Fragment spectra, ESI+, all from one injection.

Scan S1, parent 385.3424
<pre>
60.016 (2)
84.081 (100) "C5H10N+"
130.086 (13) "C6H12NO2+"
141.881 (3)
147.113 (5) "C6H15N2O2+"
196.026 (3)
385.341 (14) "precursor"
</pre>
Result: Ion C22H45N2O3+, likely [M+H]+ of C22H44N2O3; structure open. Class: Carboxylic acids and derivatives. Estimated probability 0.98. Observed at 370 s.
Ranked candidates for C22H44N2O3 [M+H]+: 2-amino-6-(hexadecanoylamino)hexanoic acid, CCCCCCCCCCCCCCCC(=O)NCCCCC(N)C(=O)O: 0.18 | Lys-C16:0, CCCCCCCCCCCCCCCC(=O)NC(CCCCN)C(=O)O: 0.12 | something else: 0.70

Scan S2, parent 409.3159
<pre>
57.070 (18) "C4H9+"
69.034 (3)
71.086 (32) "C5H11+"
73.065 (4) "C4H9O+"
85.101 (21) "C6H13+"
89.060 (100) "C4H9O2+"
107.070 (3)
133.086 (33) "C6H13O3+"
135.865 (2)
173.820 (2)
177.113 (4) "C8H17O4+"
</pre>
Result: Composition C21H45O7+; not identified further. Another ion of the same compound would help confirm this. Estimated probability 0.95. Observed at 355 s.

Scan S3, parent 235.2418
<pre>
55.055 (5) "C4H7+"
57.070 (13) "C4H9+"
67.055 (62) "C5H7+"
69.070 (14) "C5H9+"
81.070 (97) "C6H9+"
83.086 (8) "C6H11+"
95.086 (100) "C7H11+"
97.101 (10) "C7H13+"
109.101 (59) "C8H13+"
123.117 (39) "C9H15+"
134.929 (6)
137.133 (28) "C10H17+ (loss of C7H14)"
151.148 (11) "C11H19+ (loss of C6H12)"
193.930 (6)
204.098 (7)
211.941 (14)
235.242 (25) "precursor"
</pre>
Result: Composition C17H31+; not identified further. Estimated probability 1.00. Observed at 423 s.
Ranked candidates: heptadeca-8,10-dien-7-ol, CCCCCCC=CC=CC(O)CCCCCC as [M+H-H2O]+: 0.14 | heptadeca-9,11-dien-8-ol, CCCCCC=CC=CC(O)CCCCCCC as [M+H-H2O]+: 0.14 | heptadeca-7,9-dien-6-ol, CCCCCCCC=CC=CC(O)CCCCC as [M+H-H2O]+: 0.13 | 3Z,6Z,9Z-Heptadecatriene, CCC=CCC=CCC=CCCCCCCC as [M+H]+: 0.08 | something else: 0.51

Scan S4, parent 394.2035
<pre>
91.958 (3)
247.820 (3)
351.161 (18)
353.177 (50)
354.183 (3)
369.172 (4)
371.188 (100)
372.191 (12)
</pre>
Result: No confident match or formula. Observed at 419 s.

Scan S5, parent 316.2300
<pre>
55.055 (21) "C4H7+"
58.995 (7) "C2H3S+"
67.054 (22) "C5H7+"
69.070 (29) "C5H9+"
76.022 (11) "C2H6NS+"
81.070 (35) "C6H9+"
83.086 (12) "C6H11+"
87.026 (37) "C4H7S+"
88.021 (5) "C3H6NS+"
95.085 (31) "C7H11+"
97.101 (22) "C7H13+"
101.042 (9) "C5H9S+"
109.101 (8) "C8H13+"
111.116 (5) "C8H15+"
212.237 (81) "C14H30N+"
227.182 (6) "C14H27S+ (loss of C3H7NO2)"
234.040 (5)
270.223 (40)
270.857 (6)
299.203 (34) "C17H31O2S+ (loss of NH3)"
316.230 (100) "precursor"
</pre>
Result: Ion C17H34NO2S+, likely [M+H]+ of C17H33NO2S; structure open. Class: Carboxylic acids and derivatives. Estimated probability 0.97. Observed at 375 s.
Ranked candidates for C17H33NO2S [M+H]+: 2-tridecyl-1,3-thiazolidine-4-carboxylic acid, CCCCCCCCCCCCCC1NC(C(=O)O)CS1: 0.42 | something else: 0.58

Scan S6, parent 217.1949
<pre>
70.065 (5)
79.054 (6) "C6H7+"
81.070 (9) "C6H9+"
93.070 (10) "C7H9+"
95.086 (13) "C7H11+"
107.085 (10) "C8H11+"
121.101 (33) "C9H13+ (loss of C7H12)"
133.101 (12) "C10H13+ (loss of C6H12)"
135.117 (26) "C10H15+ (loss of C6H10)"
140.894 (6)
140.905 (6)
147.117 (15) "C11H15+ (loss of C5H10)"
153.937 (11)
161.132 (33) "C12H17+ (loss of C4H8)"
175.148 (7) "C13H19+ (loss of C3H6)"
217.195 (100) "precursor"
</pre>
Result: Level 4: C16H25+. Observed at 376 s.

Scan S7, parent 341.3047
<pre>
57.034 (15) "C3H5O+"
57.070 (77) "C4H9+"
69.070 (16) "C5H9+"
71.086 (52) "C5H11+"
81.070 (15) "C6H9+"
83.086 (7) "C6H11+"
85.101 (34) "C6H13+"
89.060 (6)
95.086 (26) "C7H11+"
97.101 (8) "C7H13+"
103.075 (5) "C5H11O2+"
109.101 (9) "C8H13+"
112.099 (7)
165.174 (4)
191.881 (5)
200.795 (4)
235.871 (5)
295.891 (18)
341.305 (100) "precursor"
</pre>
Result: Composition C21H41O3+; not identified further. Class: Glycerolipids. Estimated probability 1.00. Observed at 509 s.

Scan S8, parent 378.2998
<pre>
57.070 (3)
67.055 (3)
70.065 (52) "C4H8N+"
71.086 (3)
89.060 (17)
95.085 (5) "C7H11+"
116.071 (100) "C5H10NO2+"
133.087 (3)
135.116 (3)
207.121 (3)
344.333 (3)
357.665 (3)
378.300 (10) "precursor"
</pre>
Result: Composition C23H40NO3+; not identified further. Class: Carboxylic acids and derivatives. Estimated probability 1.00. Observed at 454 s.

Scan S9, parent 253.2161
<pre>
55.055 (8) "C4H7+"
55.968 (4)
57.070 (54) "C4H9+"
67.055 (25) "C5H7+"
69.070 (33) "C5H9+"
71.049 (34) "C4H7O+"
71.086 (56) "C5H11+"
81.070 (54) "C6H9+"
83.086 (27) "C6H11+"
85.101 (13) "C6H13+"
95.086 (74) "C7H11+"
97.101 (13) "C7H13+"
109.101 (40) "C8H13+"
115.964 (6)
123.117 (19) "C9H15+"
141.127 (10) "C9H17O+"
220.884 (24)
225.221 (100) "C15H29O+ (loss of CO)"
225.888 (8)
230.893 (8)
</pre>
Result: Composition C16H29O2+; not identified further. Class: Fatty Acyls. Estimated probability 1.00. Observed at 416 s.

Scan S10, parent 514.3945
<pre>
57.070 (15) "C4H9+"
71.086 (35) "C5H11+"
73.065 (6) "C4H9O+"
85.101 (24) "C6H13+"
87.044 (6) "C4H7O2+"
89.060 (100) "C4H9O2+"
117.091 (4) "C6H13O2+"
127.148 (2)
133.086 (49) "C6H13O3+"
171.174 (5) "C11H23O+"
177.112 (14) "C8H17O4+"
215.201 (8) "C13H27O2+"
497.369 (4) "C25H53O9+ (loss of NH3)"
</pre>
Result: Ion C25H56NO9+, likely [M+NH4]+ of C25H52O9; structure open. Class: Organooxygen compounds. Estimated probability 0.96. Observed at 356 s.
Ranked candidates for C25H52O9 [M+NH4]+: CCCCCCCCCOCCOCCOCCOCCOCCOCCOCCOCCO: 0.46 | CC(C)CCCCCCOCCOCCOCCOCCOCCOCCOCCOCCO (in silico): 0.03 | something else: 0.51

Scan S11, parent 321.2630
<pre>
57.070 (10) "C4H9+"
71.086 (31) "C5H11+"
85.101 (8) "C6H13+"
89.060 (100)
133.085 (40)
134.977 (5)
196.767 (6)
206.135 (6)
220.906 (6)
232.995 (6)
256.838 (8)
274.852 (24)
299.061 (30)
312.155 (6)
</pre>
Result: Ion C17H37O5+, likely [M+H]+ of C17H36O5; structure open. Class: Organooxygen compounds. Estimated probability 0.94. Observed at 355 s.
Ranked candidates for C17H36O5 [M+H]+: 2-[2-[2-(2-nonoxyethoxy)ethoxy]ethoxy]ethanol, CCCCCCCCCOCCOCCOCCOCCO: 0.30 | 2-[2-[2-[2-(7-methyloctoxy)ethoxy]ethoxy]ethoxy]ethanol, CC(C)CCCCCCOCCOCCOCCOCCO: 0.04 | something else: 0.66

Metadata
Organism: Rattus norvegicus
Acquired on: Q Exactive
Preparation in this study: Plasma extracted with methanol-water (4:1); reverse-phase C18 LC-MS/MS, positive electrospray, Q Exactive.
Study design: Rat plasma metabolomics from a sleep study in Sprague-Dawley rats. Design crosses diet (prebiotic vs control chow), circadian disruption (CDR vs normal light-dark cycle) and social defeat (SD vs home cage control).
Sample metadata: treatment: control diet; method: C18 reverse phase, positive mode, Q Exactive; light cycle: circadian disruption; material: blood plasma; strain: Sprague-Dawley; time: day 60; latitude and longitude as deposited: 40.10 N, 102.50 W; extract: methanol-water (4:1)
Data set: ONR Primary - Rat - plasma
Tags: GNPS, ONR, sleep, metabolomics
